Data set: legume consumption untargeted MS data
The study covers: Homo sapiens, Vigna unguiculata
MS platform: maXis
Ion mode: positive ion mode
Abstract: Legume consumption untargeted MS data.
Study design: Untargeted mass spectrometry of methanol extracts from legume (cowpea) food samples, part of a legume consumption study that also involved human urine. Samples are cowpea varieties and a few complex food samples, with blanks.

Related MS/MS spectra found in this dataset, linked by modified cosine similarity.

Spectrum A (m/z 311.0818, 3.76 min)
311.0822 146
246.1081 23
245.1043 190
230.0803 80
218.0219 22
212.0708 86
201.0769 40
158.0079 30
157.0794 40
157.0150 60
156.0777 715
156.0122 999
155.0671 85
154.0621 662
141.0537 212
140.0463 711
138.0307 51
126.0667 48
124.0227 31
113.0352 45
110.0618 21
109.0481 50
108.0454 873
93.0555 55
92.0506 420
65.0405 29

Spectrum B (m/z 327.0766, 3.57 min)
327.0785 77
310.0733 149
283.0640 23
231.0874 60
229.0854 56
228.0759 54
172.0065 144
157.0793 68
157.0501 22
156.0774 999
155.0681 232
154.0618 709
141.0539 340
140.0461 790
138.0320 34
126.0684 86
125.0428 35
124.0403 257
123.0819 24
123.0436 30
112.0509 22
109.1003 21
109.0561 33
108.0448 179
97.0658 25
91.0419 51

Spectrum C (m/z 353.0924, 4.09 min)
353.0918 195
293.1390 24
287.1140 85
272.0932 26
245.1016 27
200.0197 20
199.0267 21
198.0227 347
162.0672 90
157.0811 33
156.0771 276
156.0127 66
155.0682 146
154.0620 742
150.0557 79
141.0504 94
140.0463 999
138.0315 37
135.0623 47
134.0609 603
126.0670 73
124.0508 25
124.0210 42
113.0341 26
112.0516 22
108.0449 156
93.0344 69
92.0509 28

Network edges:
C - A: 42.0106 (+C2H2O)
C - B: 26.0158 (+C2H2)

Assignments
C: Assigned ions: 154.0620 C6H8N3O2+, 140.0463 C5H6N3O2+, 134.0609 C8H8NO+. Formula C14H16N4O5S, ion [M+H]+. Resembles N4-Acetylsulfadimethoxine (COc1cc(OC)nc(NS(=O)(=O)c2ccc(NC(C)=O)cc2)n1) but not peak for peak; possibly an isomer.
A: Fragments: 156.0777 C6H10N3O2+, 156.0122 C6H6NO2S+, 108.0454 C6H6NO+. Sulfadimethoxine, COc1cc(NS(=O)(=O)c2ccc(N)cc2)nc(OC)n1 or a close isomer (C12H14N4O4S, [M+H]+). Estimated probability 0.95.
B: Ion C12H15N4O5S+, likely [M+H]+ of C12H14N4O5S; structure open.
